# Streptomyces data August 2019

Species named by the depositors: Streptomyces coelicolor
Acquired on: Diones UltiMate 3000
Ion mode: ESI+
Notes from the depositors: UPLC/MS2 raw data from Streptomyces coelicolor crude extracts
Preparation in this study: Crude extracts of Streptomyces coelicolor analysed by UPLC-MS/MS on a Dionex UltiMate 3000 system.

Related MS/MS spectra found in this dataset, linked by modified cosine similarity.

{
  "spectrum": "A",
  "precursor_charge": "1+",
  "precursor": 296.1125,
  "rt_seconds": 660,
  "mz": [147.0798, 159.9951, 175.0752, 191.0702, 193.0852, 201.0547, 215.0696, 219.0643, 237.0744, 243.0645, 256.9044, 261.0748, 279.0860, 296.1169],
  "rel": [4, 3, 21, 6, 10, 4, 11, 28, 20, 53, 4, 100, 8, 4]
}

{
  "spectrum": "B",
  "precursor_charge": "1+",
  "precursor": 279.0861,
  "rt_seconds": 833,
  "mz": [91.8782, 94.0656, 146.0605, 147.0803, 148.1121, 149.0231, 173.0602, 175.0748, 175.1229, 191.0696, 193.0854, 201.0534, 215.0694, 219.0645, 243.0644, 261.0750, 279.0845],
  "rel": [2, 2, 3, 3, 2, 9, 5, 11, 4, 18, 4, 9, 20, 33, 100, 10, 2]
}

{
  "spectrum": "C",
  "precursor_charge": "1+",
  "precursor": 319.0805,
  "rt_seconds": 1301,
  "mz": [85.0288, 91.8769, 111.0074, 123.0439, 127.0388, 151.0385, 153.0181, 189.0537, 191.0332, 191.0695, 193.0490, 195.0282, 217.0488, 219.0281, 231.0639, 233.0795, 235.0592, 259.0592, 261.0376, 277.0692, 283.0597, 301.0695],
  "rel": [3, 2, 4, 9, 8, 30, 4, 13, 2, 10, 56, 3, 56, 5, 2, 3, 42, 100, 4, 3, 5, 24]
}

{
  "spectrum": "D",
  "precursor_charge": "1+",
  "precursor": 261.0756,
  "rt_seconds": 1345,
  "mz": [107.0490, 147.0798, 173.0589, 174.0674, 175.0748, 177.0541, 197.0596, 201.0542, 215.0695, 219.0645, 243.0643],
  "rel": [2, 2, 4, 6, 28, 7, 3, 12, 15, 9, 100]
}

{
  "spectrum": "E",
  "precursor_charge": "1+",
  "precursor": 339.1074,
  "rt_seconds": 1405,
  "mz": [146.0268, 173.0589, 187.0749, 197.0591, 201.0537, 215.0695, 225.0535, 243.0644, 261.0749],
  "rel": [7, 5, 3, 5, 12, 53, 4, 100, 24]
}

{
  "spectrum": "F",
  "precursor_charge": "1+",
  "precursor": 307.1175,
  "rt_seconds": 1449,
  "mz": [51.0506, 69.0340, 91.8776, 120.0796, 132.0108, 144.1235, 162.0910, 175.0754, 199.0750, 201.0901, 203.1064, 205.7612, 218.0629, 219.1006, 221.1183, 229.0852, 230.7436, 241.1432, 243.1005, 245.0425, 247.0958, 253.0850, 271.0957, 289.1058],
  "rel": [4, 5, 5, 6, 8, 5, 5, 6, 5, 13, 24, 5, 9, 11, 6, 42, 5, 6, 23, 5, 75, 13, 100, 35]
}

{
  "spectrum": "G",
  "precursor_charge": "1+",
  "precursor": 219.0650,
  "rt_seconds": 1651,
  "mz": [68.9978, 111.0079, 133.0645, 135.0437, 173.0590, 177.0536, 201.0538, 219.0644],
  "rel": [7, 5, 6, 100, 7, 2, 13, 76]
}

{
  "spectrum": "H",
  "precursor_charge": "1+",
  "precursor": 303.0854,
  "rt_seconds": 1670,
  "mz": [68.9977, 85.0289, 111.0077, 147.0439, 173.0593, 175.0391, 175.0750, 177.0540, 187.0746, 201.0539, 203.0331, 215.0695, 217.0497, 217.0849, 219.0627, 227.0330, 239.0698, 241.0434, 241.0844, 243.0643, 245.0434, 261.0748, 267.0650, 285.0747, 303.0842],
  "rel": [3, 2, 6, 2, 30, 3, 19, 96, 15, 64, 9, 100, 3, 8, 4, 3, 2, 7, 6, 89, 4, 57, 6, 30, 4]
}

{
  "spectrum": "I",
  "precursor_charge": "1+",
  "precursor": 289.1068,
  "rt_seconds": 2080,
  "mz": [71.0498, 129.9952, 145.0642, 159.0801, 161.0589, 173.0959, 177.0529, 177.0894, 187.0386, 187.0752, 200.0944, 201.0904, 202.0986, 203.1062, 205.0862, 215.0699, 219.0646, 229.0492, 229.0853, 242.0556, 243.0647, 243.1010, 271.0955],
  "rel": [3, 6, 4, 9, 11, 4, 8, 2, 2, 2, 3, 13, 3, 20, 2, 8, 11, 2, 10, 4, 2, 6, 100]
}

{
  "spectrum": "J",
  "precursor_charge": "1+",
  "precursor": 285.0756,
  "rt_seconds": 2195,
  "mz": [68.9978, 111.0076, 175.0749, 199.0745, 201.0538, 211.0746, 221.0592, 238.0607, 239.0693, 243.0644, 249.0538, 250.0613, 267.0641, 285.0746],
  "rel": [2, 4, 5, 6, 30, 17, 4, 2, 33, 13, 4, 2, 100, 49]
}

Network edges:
D to J: +24.0000, +C2
G to J: +66.0106, +C4H2O
D to I: +28.0312, +C2H4
D to B: +18.0105, +H2O
D to H: +42.0099, +C2H2O
D to E: +78.0319, +C2H6O3
B to F: +28.0314, +C2H4
B to A: +17.0264, +H3N
H to C: +15.9951, +O

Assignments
J: C16H12O5, seen as [M+H]+. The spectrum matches 2-(4,5-dihydroxy-2-methylnaphthalen-1-yl)-6-hydroxypyran-4-one, c1(O)cc(C)c(-c2cc(=O)cc(O)o2)c2cccc(O)c12 (MSI level 2). The spectrum does not separate it from Dehydromutactin (Cc1cc(O)c2c(O)cccc2c1-c1cc(O)cc(=O)o1).
D: Likely formula C14H12O5 ([M+H]+, ion C14H13O5+).
G: Likely formula C12H10O4 ([M+H]+, ion C12H11O4+).
I: Likely formula C16H16O5 ([M+H]+, ion C16H17O5+).
B: Likely formula C14H14O6 ([M+H]+, ion C14H15O6+).
H: Likely formula C16H14O6 ([M+H]+, ion C16H15O6+).
E: Likely formula C16H18O8 ([M+H]+, ion C16H19O8+).
F: Likely formula C16H18O6 ([M+H]+, ion C16H19O6+).
A: Ion formula C14H18NO6+; adduct and structure open.
C: [M+H]+ of C16H14O7. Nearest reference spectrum Octoketide 4b, c1(CC2(O)CC(=O)c3c(C)cc(O)cc3O2)cc(=O)cc(O)o1; the fit is partial, so an isomer is as likely.
